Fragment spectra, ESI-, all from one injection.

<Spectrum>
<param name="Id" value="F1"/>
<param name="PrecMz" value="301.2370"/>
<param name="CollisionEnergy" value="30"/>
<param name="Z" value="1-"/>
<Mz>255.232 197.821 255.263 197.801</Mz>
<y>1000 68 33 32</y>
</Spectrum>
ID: Ion formula C17H33O4-; adduct and structure open. Estimated probability 0.99. It comes off at 142 s.
Peak assignments: 255.232 C16H31O2- (CH2O2 lost)

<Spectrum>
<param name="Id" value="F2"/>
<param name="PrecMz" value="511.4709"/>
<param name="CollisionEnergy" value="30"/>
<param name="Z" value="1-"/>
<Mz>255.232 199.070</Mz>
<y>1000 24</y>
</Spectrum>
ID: Ion formula C32H63O4-; adduct and structure open. Estimated probability 0.96. It comes off at 143 s.
Peak assignments: 255.232 C16H31O2-

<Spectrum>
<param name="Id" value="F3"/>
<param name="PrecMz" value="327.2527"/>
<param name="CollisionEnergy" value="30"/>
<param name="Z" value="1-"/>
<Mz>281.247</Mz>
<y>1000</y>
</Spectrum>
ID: Ion formula C19H35O4-; adduct and structure open. Estimated probability 1.00. It comes off at 157 s.
Peak assignments: 281.247 C18H33O2- (CH2O2 lost)

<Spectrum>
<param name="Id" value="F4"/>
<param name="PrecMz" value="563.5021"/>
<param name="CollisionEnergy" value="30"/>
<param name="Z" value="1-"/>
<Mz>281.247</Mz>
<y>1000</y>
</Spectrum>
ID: Ion formula C36H67O4-; adduct and structure open. Estimated probability 0.97. It comes off at 157 s.
Peak assignments: 281.247 C18H33O2-

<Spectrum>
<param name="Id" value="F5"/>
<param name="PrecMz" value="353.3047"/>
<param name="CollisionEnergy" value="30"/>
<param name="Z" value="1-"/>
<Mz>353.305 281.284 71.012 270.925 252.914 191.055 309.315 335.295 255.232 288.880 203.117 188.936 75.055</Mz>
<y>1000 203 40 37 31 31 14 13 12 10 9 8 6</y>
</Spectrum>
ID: Likely formula C22H42O3 ([M-H]-, ion C22H41O3-). Estimated probability 0.99. It comes off at 177 s.
Peak assignments: 255.232 C16H31O2- (C6H10O lost); 281.284 C19H37O- (C3H4O2 lost); 309.315 C21H41O- (CO2 lost); 335.295 C22H39O2- (H2O lost); 353.305 C22H41O3- (precursor)
Structure candidates for C22H42O3 [M-H]-, most likely first: 5-oxodocosanoic acid, CCCCCCCCCCCCCCCCCC(=O)CCCC(=O)O, p=0.46; other, p=0.54

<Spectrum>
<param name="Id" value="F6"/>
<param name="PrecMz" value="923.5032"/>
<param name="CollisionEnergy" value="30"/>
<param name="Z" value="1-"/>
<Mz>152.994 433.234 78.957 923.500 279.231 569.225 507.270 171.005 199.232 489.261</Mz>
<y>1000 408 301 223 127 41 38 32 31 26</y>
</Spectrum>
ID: Lipid *OCC(O)COP(=O)(O)OCC(O)COP(=O)(O)OCC(O)CO* with * = 2 chains, 36:4 in total (C45H82O15P2, [M-H]-), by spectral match. It comes off at 186 s.
Peak assignments: 152.994 C3H6O5P-; 171.005 C3H8O6P-; 279.231 C18H31O2-; 923.500 C45H81O15P2- (precursor)

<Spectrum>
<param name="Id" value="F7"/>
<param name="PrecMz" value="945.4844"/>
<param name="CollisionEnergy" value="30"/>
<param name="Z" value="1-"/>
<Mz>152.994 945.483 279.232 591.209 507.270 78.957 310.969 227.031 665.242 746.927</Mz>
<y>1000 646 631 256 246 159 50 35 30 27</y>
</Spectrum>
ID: [M+Na-2H]- of C45H82O15P2: DLCL 36:4, CCCCCC=CC=CCCCCCCCCC(=O)OCC(O)COP(=O)(O)OCC(O)COP(=O)(O)OCC(O)COC(=O)CCCCCCCCC=CC=CCCCCC, or an isomer much like it. This ion alone may not settle the call. Estimated probability 0.92. It comes off at 187 s.
Peak assignments: 279.232 C18H31O2-; 310.969 C6H10NaO9P2-; 945.483 C45H80NaO15P2- (precursor)

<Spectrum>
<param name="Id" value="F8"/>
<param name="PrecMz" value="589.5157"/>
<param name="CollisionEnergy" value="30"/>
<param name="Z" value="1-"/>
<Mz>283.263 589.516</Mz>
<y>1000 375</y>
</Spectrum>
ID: Ion formula C36H70NaO4-; adduct and structure open. This ion alone may not settle the call. Estimated probability 0.96. It comes off at 191 s.
Peak assignments: 283.263 C18H35O2-; 589.516 C36H70NaO4- (precursor)

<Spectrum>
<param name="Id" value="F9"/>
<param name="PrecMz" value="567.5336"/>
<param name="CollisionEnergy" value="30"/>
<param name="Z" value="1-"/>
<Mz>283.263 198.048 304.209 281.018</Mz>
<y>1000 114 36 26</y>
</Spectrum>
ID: Ion formula C36H71O4-; adduct and structure open. Estimated probability 0.98. It comes off at 193 s.
Peak assignments: 283.263 C18H35O2-

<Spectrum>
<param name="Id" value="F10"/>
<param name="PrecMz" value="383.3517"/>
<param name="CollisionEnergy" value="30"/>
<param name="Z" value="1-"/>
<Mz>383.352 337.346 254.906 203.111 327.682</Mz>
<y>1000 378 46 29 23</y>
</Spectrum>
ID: Ion formula C24H47O3-; adduct and structure open. Estimated probability 0.99. It comes off at 205 s.
Peak assignments: 337.346 C23H45O- (CH2O2 lost); 383.352 C24H47O3- (precursor)

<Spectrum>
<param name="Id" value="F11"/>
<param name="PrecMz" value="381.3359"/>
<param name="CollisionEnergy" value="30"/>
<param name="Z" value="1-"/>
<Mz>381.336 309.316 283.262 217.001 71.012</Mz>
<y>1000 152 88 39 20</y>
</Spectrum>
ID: Likely formula C24H46O3 ([M-H]-, ion C24H45O3-). Estimated probability 0.99. It comes off at 210 s.
Peak assignments: 283.262 C18H35O2- (C6H10O lost); 309.316 C21H41O- (C3H4O2 lost); 381.336 C24H45O3- (precursor)
Structure candidates for C24H46O3 [M-H]-, most likely first: 5-oxotetracosanoic acid, CCCCCCCCCCCCCCCCCCCC(=O)CCCC(=O)O, p=0.46; other, p=0.54

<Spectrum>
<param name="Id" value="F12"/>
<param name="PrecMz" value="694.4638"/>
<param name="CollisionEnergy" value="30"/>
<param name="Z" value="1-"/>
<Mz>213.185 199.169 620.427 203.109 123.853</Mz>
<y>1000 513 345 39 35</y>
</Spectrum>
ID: Level 3: PC 12:0_13:0 | C33H66NO8P | [M+CH3COO]-. It comes off at 213 s.
Peak assignments: 199.169 C12H23O2-; 213.185 C13H25O2-; 620.427 C32H63NO8P- (C3H6O2 lost)

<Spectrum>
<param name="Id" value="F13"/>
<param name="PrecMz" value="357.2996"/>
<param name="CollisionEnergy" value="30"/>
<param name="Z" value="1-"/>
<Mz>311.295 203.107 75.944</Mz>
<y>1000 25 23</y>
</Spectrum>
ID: Ion formula C21H41O4-; adduct and structure open. Estimated probability 1.00. It comes off at 227 s.
Peak assignments: 311.295 C20H39O2- (CH2O2 lost)

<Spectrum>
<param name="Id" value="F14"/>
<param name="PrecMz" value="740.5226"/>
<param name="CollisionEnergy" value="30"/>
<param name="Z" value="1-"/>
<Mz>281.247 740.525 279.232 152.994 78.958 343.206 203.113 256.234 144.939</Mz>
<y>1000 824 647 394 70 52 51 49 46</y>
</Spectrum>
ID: No annotation. It comes off at 238 s.

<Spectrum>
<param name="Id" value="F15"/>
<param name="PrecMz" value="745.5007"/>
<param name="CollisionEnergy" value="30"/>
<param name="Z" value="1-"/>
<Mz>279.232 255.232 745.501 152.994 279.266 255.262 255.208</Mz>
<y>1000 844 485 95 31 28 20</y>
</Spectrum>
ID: Lipid: PG 16:0_18:2 (C40H75O10P, [M-H]-). It comes off at 241 s.
Peak assignments: 152.994 C3H6O5P-; 255.232 C16H31O2-; 279.232 C18H31O2-; 745.501 C40H74O10P- (precursor)

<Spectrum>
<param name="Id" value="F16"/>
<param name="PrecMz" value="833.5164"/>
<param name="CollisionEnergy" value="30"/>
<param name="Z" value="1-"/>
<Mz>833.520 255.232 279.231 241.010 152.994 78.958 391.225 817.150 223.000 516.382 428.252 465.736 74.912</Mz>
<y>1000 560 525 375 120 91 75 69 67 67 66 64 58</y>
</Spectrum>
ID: [M-H]- of PI 16:0_18:2, C43H79O13P (rule-based lipid annotation). It comes off at 248 s.
Peak assignments: 223.000 C6H8O7P-; 241.010 C6H10O8P-; 255.232 C16H31O2-; 279.231 C18H31O2-; 833.520 C43H78O13P- (precursor)

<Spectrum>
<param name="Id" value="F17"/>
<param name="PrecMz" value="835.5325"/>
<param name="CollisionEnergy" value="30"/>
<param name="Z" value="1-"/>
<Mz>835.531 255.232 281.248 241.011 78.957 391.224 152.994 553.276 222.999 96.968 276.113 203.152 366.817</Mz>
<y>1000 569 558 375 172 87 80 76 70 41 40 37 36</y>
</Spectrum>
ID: phosphatidylinositol; PI 16:0_18:1; C43H81O13P; [M-H]-. It comes off at 268 s.
Peak assignments: 96.968 H2O4P-; 152.994 C3H6O5P-; 222.999 C6H8O7P-; 241.011 C6H10O8P-; 255.232 C16H31O2-; 281.248 C18H33O2-; 553.276 C25H46O11P-; 835.531 C43H80O13P- (precursor)

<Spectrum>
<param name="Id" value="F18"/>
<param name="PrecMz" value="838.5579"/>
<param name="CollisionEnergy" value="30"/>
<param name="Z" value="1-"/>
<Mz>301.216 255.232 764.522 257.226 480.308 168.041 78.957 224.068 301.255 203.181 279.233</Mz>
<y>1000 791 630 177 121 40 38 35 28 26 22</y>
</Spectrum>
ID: [M+CH3COO]- of PC 16:0_20:5, C44H78NO8P (rule-based lipid annotation). It comes off at 277 s.
Peak assignments: 168.041 C4H11NO4P-; 255.232 C16H31O2-; 257.226 C19H29-; 301.216 C20H29O2-; 480.308 C23H47NO7P-; 764.522 C43H75NO8P- (C3H6O2 lost)

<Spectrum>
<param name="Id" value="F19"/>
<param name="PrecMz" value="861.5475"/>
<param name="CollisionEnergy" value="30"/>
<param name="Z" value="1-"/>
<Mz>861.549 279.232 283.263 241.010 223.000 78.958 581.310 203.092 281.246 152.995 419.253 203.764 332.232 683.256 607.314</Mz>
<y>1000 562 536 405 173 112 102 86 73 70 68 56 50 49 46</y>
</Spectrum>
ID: Fragments are those of a phosphatidylinositol. Mass fits PI 18:0_18:2, C45H83O13P, as [M-H]-. Chain lengths come from the fragments; sn-positions and double-bond positions are open. It comes off at 277 s.
Peak assignments: 78.958 O3P-; 152.995 C3H6O5P-; 203.092 C9H15O5-; 223.000 C6H8O7P-; 241.010 C6H10O8P-; 279.232 C18H31O2-; 281.246 C18H33O2-; 283.263 C18H35O2-; 419.253 C21H40O6P-; 861.549 C45H82O13P- (precursor)

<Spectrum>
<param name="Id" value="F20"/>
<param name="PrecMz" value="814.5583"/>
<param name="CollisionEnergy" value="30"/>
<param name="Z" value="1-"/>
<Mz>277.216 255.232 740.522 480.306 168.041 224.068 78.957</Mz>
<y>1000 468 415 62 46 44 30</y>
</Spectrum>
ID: [M+CH3COO]- of PC 16:0_18:3, C42H78NO8P (rule-based lipid annotation). It comes off at 288 s.
Peak assignments: 224.068 C7H15NO5P-; 255.232 C16H31O2-; 277.216 C18H29O2-; 480.306 C23H47NO7P-; 740.522 C41H75NO8P- (C3H6O2 lost)

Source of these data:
Source: Homo sapiens
Acquired on: Thermo Q Exactive Plus Orbitrap
Preparation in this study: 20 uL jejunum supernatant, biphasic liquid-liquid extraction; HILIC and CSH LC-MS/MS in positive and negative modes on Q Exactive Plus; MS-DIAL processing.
Material: jejunum lumen supernatant
Method: CSH, negative mode
Time: time point 10
Sample metadata: factor: Time point 10
Study: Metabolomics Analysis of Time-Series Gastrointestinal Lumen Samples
